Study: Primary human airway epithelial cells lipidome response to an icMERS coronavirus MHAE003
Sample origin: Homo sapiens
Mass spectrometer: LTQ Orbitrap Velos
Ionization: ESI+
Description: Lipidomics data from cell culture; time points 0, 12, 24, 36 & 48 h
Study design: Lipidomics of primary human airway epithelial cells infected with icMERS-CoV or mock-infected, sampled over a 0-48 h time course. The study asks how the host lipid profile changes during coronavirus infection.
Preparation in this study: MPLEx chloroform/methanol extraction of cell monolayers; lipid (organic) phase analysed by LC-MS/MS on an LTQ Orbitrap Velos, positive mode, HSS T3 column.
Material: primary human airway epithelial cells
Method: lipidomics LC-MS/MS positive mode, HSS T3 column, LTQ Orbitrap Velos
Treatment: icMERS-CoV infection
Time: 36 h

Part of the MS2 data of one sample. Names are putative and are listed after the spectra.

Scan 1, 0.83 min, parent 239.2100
98.096	2	C6H12N+
124.112	5	C8H14N+
125.096	2	C8H13O+
126.127	1	C8H16N+
127.131	1
133.085	2
136.930	2
138.127	3	C9H16N+
139.111	2	C9H15O+
154.941	2
164.143	4	C11H18N+ (C3H9NO lost)
178.158	1	C12H20N+ (C2H7NO lost)
182.153	23	C11H20NO+ (C3H7N lost)
196.169	7	C12H22NO+ (C2H5N lost)
196.988	2
212.935	3
214.999	3
221.115	1
221.151	2
221.201	6	C14H25N2+ (H2O lost)
222.184	9	C14H24NO+ (NH3 lost)
239.211	100	precursor
Scan 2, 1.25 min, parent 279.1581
95.086	27	C7H11+
107.085	15	C8H11+
109.101	35	C8H13+
119.086	31	C9H11+
121.101	24	C9H13+
123.079	17	C8H11O+
123.117	21	C9H15+
137.095	17	C9H13O+
149.023	100	C8H5O3+
149.094	17
173.133	17	C13H17+
180.932	36
202.797	16
218.932	29
227.156	14
236.943	18
252.925	26
260.856	17
261.142	24
261.221	28
275.009	13
279.154	67
Scan 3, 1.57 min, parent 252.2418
98.096	3
138.127	7	C9H16N+
140.143	100	C9H18N+
153.138	48	C9H17N2+ (C6H13N lost)
155.154	3
180.174	12	C12H22N+ (C3H8N2 lost)
193.085	4
195.185	16	C12H23N2+ (C3H7N lost)
252.244	16	precursor
Scan 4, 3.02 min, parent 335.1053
91.054	11	C7H7+
96.018	2
106.931	2
114.037	9	C5H8NS+
116.071	10	C5H10NO2+
119.957	2
128.011	2
135.115	3
139.074	4
139.096	2
153.052	3
160.042	100	C6H10NO2S+
176.070	61	C10H10NO2+
189.068	16
204.790	3
217.064	80	C8H13N2O3S+
220.042	23	C11H10NO2S+
234.170	2
304.947	2
307.244	3
317.093	9	C16H17N2O3S+ (H2O lost)
335.109	17	precursor
Scan 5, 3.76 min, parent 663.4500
439.202	18	C26H32O4P+
495.264	100	C30H40O4P+
551.327	51	C34H48O4P+
607.388	10	C38H56O4P+ (C4H8 lost)
Scan 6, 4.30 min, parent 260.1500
95.085	27	C7H11+
97.065	33	C6H9O+
99.044	37	C5H7O2+
109.064	20	C7H9O+
109.101	70	C8H13+
123.080	23	C8H11O+
128.070	36
129.091	45	C7H13O2+
137.096	72	C9H13O+
139.075	15	C8H11O2+
147.080	16	C10H11O+
155.106	51	C9H15O2+
165.090	56	C10H13O2+ (C2H9NO3 lost)
169.085	100	C9H13O3+ (C3H9NO2 lost)
179.106	63	C11H15O2+ (CH7NO3 lost)
183.101	45	C10H15O3+ (C2H7NO2 lost)
185.080	18	C9H13O4+ (C3H9NO lost)
197.117	40	C11H17O3+ (CH5NO2 lost)
207.101	28	C12H15O3+ (2 H2O + NH3 lost)
225.112	90	C12H17O4+ (H2O + NH3 lost)
243.122	43	C12H19O5+ (NH3 lost)
260.148	64	precursor
Scan 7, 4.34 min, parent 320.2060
96.090	6
97.065	24	C6H9O+
99.044	13	C5H7O2+
99.080	14	C6H11O+
101.060	19	C5H9O2+
111.080	6	C7H11O+
113.059	100	C6H9O2+
123.080	16	C8H11O+
127.075	19	C7H11O2+
139.075	10	C8H11O2+
153.091	8	C9H13O2+
169.085	10	C9H13O3+
182.891	6
188.226	5
216.038	6
283.120	6
Scan 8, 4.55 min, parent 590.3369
113.059	5	C6H9O2+
115.075	4
117.091	7	C6H13O2+
131.070	9	C6H11O3+
133.049	15	C5H9O4+
133.086	100	C6H13O3+
159.101	3
175.096	4
177.112	12	C8H17O4+
221.103	2
Scan 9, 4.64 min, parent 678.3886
103.039	3
113.059	8	C6H9O2+
115.075	8	C6H11O2+
117.091	9	C6H13O2+
131.070	8	C6H11O3+
133.049	11	C5H9O4+
133.086	100	C6H13O3+
159.101	3
175.095	5	C8H15O4+
177.112	10	C8H17O4+
Scan 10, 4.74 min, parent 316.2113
102.091	68	C5H12NO+
115.039	3
123.117	17	C9H15+
128.107	3	C7H14NO+
184.169	3
316.211	100	precursor
Scan 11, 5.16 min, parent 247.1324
121.028	4
149.059	100	C9H9O2+ (C6H10O lost)
149.096	4
219.137	54	C14H19O2+ (CO lost)
233.080	7
247.132	32	precursor
Scan 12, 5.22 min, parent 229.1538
94.065	3	C6H8N+
96.081	27	C6H10N+
102.055	17	C4H8NO2+
112.075	23	C6H10NO+
123.117	21	C9H15+
127.039	4	C6H7O3+
135.044	4
138.127	9	C9H16N+ (C2H5NO3 lost)
151.122	3	C9H15N2+ (C2H6O3 lost)
154.122	5	C9H16NO+ (C2H5NO2 lost)
155.070	19	C8H11O3+ (C3H10N2 lost)
156.102	3	C8H14NO2+ (C3H7NO lost)
168.138	17	C10H18NO+ (CH3NO2 lost)
169.133	21	C9H17N2O+ (C2H4O2 lost)
173.096	3
175.110	3
183.148	6	C10H19N2O+ (CH2O2 lost)
187.111	5
193.122	9
201.091	3
201.127	6
229.155	100	precursor
Scan 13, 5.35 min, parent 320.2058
95.085	9	C7H11+
97.065	45	C6H9O+
99.044	24	C5H7O2+
99.080	40	C6H11O+
101.059	23	C5H9O2+
109.063	8
109.101	6	C8H13+
111.080	9	C7H11O+
113.059	100	C6H9O2+
115.075	7	C6H11O2+
123.080	15	C8H11O+
125.095	11	C8H13O+
127.075	46	C7H11O2+
130.881	6
157.085	9	C8H13O3+
167.105	11	C10H15O2+
181.126	5
185.116	7	C10H17O3+
195.101	11
267.160	10	C15H23O4+ (2 H2O + NH3 lost)
303.171	7
307.283	5
Scan 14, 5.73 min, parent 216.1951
93.070	5	C7H9+
95.085	9	C7H11+
97.065	8	C6H9O+
97.101	16	C7H13+
107.085	14	C8H11+
109.101	7	C8H13+
111.080	9	C7H11O+
114.091	4	C6H12NO+
115.075	4	C6H11O2+
121.101	12	C9H13+ (C3H13NO2 lost)
123.117	6	C9H15+ (C3H11NO2 lost)
125.096	13
128.106	4	C7H14NO+ (C5H12O lost)
135.116	6	C10H15+ (C2H11NO2 lost)
139.111	7	C9H15O+ (C3H11NO lost)
160.083	4
163.148	100	C12H19+ (2 H2O + NH3 lost)
181.158	67	C12H21O+ (H2O + NH3 lost)
188.115	11
198.185	47	C12H24NO+ (H2O lost)
199.169	5	C12H23O2+ (NH3 lost)
216.195	26	precursor
Scan 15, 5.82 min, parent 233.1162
111.044	7	C6H7O2+
135.080	7	C9H11O+ (C5H6O2 lost)
137.096	3
149.059	17	C9H9O2+ (C5H8O lost)
151.073	3
159.080	6	C11H11O+ (C3H6O2 lost)
161.096	4
173.096	4	C12H13O+ (C2H4O2 lost)
173.132	3
175.075	4
175.111	3
177.091	4
187.073	3
187.111	100	C13H15O+ (CH2O2 lost)
191.106	8	C12H15O2+ (C2H2O lost)
191.143	4
205.086	4	C12H13O3+ (C2H4 lost)
205.122	16	C13H17O2+ (CO lost)
215.106	51	C14H15O2+ (H2O lost)
215.144	4
219.065	4
233.116	61	precursor
Scan 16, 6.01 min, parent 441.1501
102.091	1
119.049	10	C8H7O+
123.041	1	C5H8NaO2+
140.144	1
169.047	1	C6H10NaO4+
193.084	1	C9H14NaO3+
195.099	2	C9H16NaO3+
235.130	1	C12H20NaO3+
251.124	1	C12H20NaO4+
255.119	1	C11H20NaO5+
271.151	1
283.117	1	C14H19O6+
287.088	2	C14H16NaO5+
293.174	1
305.099	13	C14H18NaO6+
309.166	1
325.161	1
353.194	1
367.209	1
381.221	1
423.141	2	C22H24NaO7+ (H2O lost)
441.151	100	precursor
Scan 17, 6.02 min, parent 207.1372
95.049	3	C6H7O+
107.049	3	C7H7O+
121.065	6	C8H9O+ (C5H10O lost)
123.044	3	C7H7O2+ (C6H12 lost)
123.080	5	C8H11O+ (C5H8O lost)
129.070	2
133.065	2	C9H9O+ (C4H10O lost)
133.101	2
135.080	8	C9H11O+ (C4H8O lost)
147.080	2
149.059	59	C9H9O2+ (C4H10 lost)
149.096	17	C10H13O+ (C3H6O lost)
151.075	15	C9H11O2+ (C4H8 lost)
161.096	11	C11H13O+ (C2H6O lost)
161.132	2	C12H17+ (CH2O2 lost)
163.111	6	C11H15O+ (C2H4O lost)
165.091	8	C10H13O2+ (C3H6 lost)
177.091	4	C11H13O2+ (C2H6 lost)
179.106	4	C11H15O2+ (C2H4 lost)
189.091	4
189.127	6	C13H17O+ (H2O lost)
207.138	100	precursor
Scan 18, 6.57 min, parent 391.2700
95.084	2
111.007	2
113.060	2
149.023	20	C8H5O3+
195.177	2
289.201	39	C16H25N4O+
307.212	77	C16H27N4O2+ (C5H8O lost)
321.202	2
334.213	3	C18H28N3O3+ (C3H7N lost)
346.206	2
359.195	4
359.914	2
361.667	2
373.259	40	C21H33N4O2+ (H2O lost)
391.270	100	precursor
Scan 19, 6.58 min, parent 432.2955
95.086	3
97.065	11	C6H9O+
98.983	4
99.044	7	C5H7O2+
100.112	2
105.070	100	C8H9+
111.044	5	C6H7O2+
111.080	7	C7H11O+
113.006	2
113.060	7	C6H9O2+
119.049	6	C8H7O+
121.064	39	C8H9O+
123.080	8	C8H11O+
129.054	6	C6H9O3+
133.086	2
137.096	4
147.064	6
156.138	4	C9H18NO+
226.148	3
267.125	3
275.220	2
385.219	4
Scan 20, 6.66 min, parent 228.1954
93.070	10	C7H9+
95.085	100	C7H11+
97.065	8	C6H9O+
97.101	29	C7H13+
109.101	81	C8H13+
111.080	12	C7H11O+
116.107	18	C6H14NO+
119.085	18	C9H11+
121.101	9	C9H13+
123.116	29	C9H15+
133.101	24	C10H13+ (C3H13NO2 lost)
135.117	9	C10H15+ (C3H11NO2 lost)
137.096	11
147.116	11	C11H15+ (C2H11NO2 lost)
149.132	8	C11H17+ (C2H9NO2 lost)
151.148	12	C11H19+ (C2H7NO2 lost)
175.148	81	C13H19+ (2 H2O + NH3 lost)
193.158	32	C13H21O+ (H2O + NH3 lost)
200.200	18	C12H26NO+ (CO lost)
210.185	90	C13H24NO+ (H2O lost)
211.168	12	C13H23O2+ (NH3 lost)
228.195	77	precursor
Scan 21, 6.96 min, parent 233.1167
111.044	3
135.080	4	C9H11O+ (C5H6O2 lost)
145.064	3
147.080	3
149.059	9	C9H9O2+ (C5H8O lost)
149.096	3
151.072	4
159.080	24	C11H11O+ (C3H6O2 lost)
161.096	4
173.096	8	C12H13O+ (C2H4O2 lost)
177.090	3
187.075	13	C12H11O2+ (C2H6O lost)
187.111	39	C13H15O+ (CH2O2 lost)
191.033	3
191.106	3
205.086	5	C12H13O3+ (C2H4 lost)
205.122	8	C13H17O2+ (CO lost)
209.044	3
215.106	100	C14H15O2+ (H2O lost)
215.147	2
233.117	67	precursor
Scan 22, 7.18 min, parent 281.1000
97.028	12	C5H5O2+
99.044	4	C5H7O2+
119.049	100	C8H7O+
125.096	2
127.039	7	C6H7O3+
137.059	9	C8H9O2+
224.200	3
245.152	2
263.090	2
263.163	4
263.200	5
281.099	24	precursor
Scan 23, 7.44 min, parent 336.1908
168.076	7	C7H10N3O2+
252.134	100	C12H18N3O3+ (C5H8O lost)
318.181	33	C17H24N3O3+ (H2O lost)
336.192	18	precursor
Scan 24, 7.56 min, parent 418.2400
93.070	3
97.065	5	C6H9O+
99.044	5	C5H7O2+
101.060	12	C5H9O2+
105.070	40	C8H9+
111.044	37	C6H7O2+
111.080	3
113.060	4
115.075	3
121.064	20	C8H9O+
123.080	3
129.054	43	C6H9O3+
147.065	11	C6H11O4+
171.137	8	C10H19O2+
183.101	27	C10H15O3+
201.111	100	C10H17O4+
255.159	8	C14H23O4+
291.193	5	C18H27O3+
311.147	4
329.157	6	C16H25O7+ (C4H11NO lost)
334.172	3
401.216	14	C20H33O8+ (NH3 lost)
Scan 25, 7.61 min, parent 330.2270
115.039	4	C5H7O3+
116.107	98	C6H14NO+
123.117	29	C9H15+
142.122	5	C8H16NO+
198.185	3
330.227	100	precursor

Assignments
1 (239.2100): Ion formula C14H27N2O+; adduct and structure open.
2 (279.1581): C16H23O4+; most likely C16H22O4 as [M+H]+. No structure assigned. Likely class: Benzene and substituted derivatives.
3 (252.2418): C15H30N3+; most likely C15H29N3 as [M+H]+. No structure assigned.
4 (335.1053): Tentative: Penicillin G (C16H18N2O4S, [M+H]+), CC1(C)SC2C(N=C(O)Cc3ccccc3)C(=O)N2C1C(=O)O, or a close isomer. Compound class: Carboxylic acids and derivatives.
5 (663.4500): [M+H]+ of Tris(2,4-di-tert-butylphenyl)phosphate (C42H63O4P); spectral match. CC(C)(C)c1ccc(OP(=O)(Oc2ccc(C(C)(C)C)cc2C(C)(C)C)Oc2ccc(C(C)(C)C)cc2C(C)(C)C)c(C(C)(C)C)c1. Class: Organic acids and derivatives > Organic phosphoric acids and derivatives.
6 (260.1500): Ion formula C12H22NO5+; adduct and structure open.
7 (320.2060): C15H30NO6+; most likely C15H26O6 as [M+NH4]+. No structure assigned.
Possible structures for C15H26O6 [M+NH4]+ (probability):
  CC1(C)OCC(C2OC(C)(C)OC2C2COC(C)(C)O2)O1: 0.10
  something else: 0.90
8 (590.3369): C25H52NO14+; most likely C25H48O14 as [M+NH4]+. No structure assigned.
Possible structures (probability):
  C=COCCOCCOCCOCCOCCOCCOCCOCCOCCOCCOCCOC(=O)O as [M+NH4]+ (in silico): 0.07
  NCCOCCOCCOCCOCCOCCOCCOCCOCCOCCOCCOCCOC(=O)O as [M+H]+: 0.06
  C=COC(=O)OCCOCCOCCOCCOCCOCCOCCOCCOCCOCCOCCO as [M+NH4]+ (in silico): 0.04
  something else: 0.83
9 (678.3886): C29H60NO16+; most likely C29H56O16 as [M+NH4]+. No structure assigned.
Possible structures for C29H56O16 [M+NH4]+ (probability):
  C=COCCOCCOCCOCCOCCOCCOCCOCCOCCOCCOCCOCCOCCOC(=O)O (in silico): 0.07
  CC(C)(C)OC(=O)COCCOCCOCCOCCOCCOCCOCCOCCOCCOCCOCCOC(=O)O (in silico): 0.05
  something else: 0.88
10 (316.2113): C16H30NO5+; most likely C16H29NO5 as [M+H]+. No structure assigned.
Possible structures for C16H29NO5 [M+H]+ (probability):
  COC(=O)CCC(=O)OCCN1C(C)(C)CC(O)CC1(C)C: 0.11
  CC1(C)CC(OC(=O)CCCC(=O)O)CC(C)(C)N1CCO (in silico): 0.03
  COC(=O)CCC(=O)OC1CC(C)(C)N(CCO)C(C)(C)C1 (in silico): 0.03
  something else: 0.83
11 (247.1324): Ion formula C15H19O3+; adduct and structure open.
12 (229.1538): C11H21N2O3+; most likely C11H20N2O3 as [M+H]+. No structure assigned.
13 (320.2058): C15H30NO6+; most likely C15H26O6 as [M+NH4]+. No structure assigned.
Possible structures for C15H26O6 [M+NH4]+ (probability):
  CC1(C)OCC(C2OC(C)(C)OC2C2COC(C)(C)O2)O1: 0.12
  something else: 0.88
14 (216.1951): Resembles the [M+H]+ spectrum of 3-hydroxylauric acid (CCCCCCCCCC(O)CC(=O)O, m/z 217.1798); the precursor differs by +HN -O. 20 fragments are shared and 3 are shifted. That gives C12H25NO2 ([M+H]+). Likely change: O replaced by NH (such as acid to amide). Treat the relationship as a lead only.
15 (233.1162): Ion formula C14H17O3+; adduct and structure open.
16 (441.1501): C22H26NaO8+; most likely C22H26O8 as [M+Na]+. No structure assigned.
Possible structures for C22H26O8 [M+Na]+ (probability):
  Cc1ccc(C(=O)OCC(O)C(O)C(O)C(O)COC(=O)c2ccc(C)cc2)cc1 (in silico): 0.13
  O=C(Cc1ccccc1)OCC(O)C(O)C(O)C(O)COC(=O)Cc1ccccc1: 0.03
  something else: 0.84
17 (207.1372): Ion formula C13H19O2+; adduct and structure open.
18 (391.2700): C21H35N4O3+; most likely C21H34N4O3 as [M+H]+. No structure assigned.
Possible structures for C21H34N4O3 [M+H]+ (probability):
  CCCCC(=O)Nc1cc(NC(=O)CCCC)c(NC(=O)CCCC)cc1N (in silico): 0.13
  CC(C)(C)C(=O)Nc1cc(NC(=O)C(C)(C)C)c(NC(=O)C(C)(C)C)cc1N (in silico): 0.05
  something else: 0.82
19 (432.2955): Ion formula C23H38N5O3+; adduct and structure open. This ion alone may not settle the call.
20 (228.1954): Ion formula C13H26NO2+; adduct and structure open. Likely class: Fatty Acyls.
21 (233.1167): C14H17O3+; most likely C14H16O3 as [M+H]+. No structure assigned.
22 (281.1000): Ion formula C14H17O6+; adduct and structure open.
23 (336.1908): C17H26N3O4+ fits the precursor and fragments; [M+H]+ of C17H25N3O4. Structure not assigned.
24 (418.2400): Ion formula C20H36NO8+; adduct and structure open.
25 (330.2270): C17H32NO5+; most likely C17H31NO5 as [M+H]+. No structure assigned.
Possible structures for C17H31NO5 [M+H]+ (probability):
  COCCN1C(C)(C)CC(OC(=O)CCCC(=O)O)CC1(C)C (in silico): 0.09
  COCCN1C(C)(C)CC(OC(=O)CCC(=O)OC)CC1(C)C (in silico): 0.06
  something else: 0.85
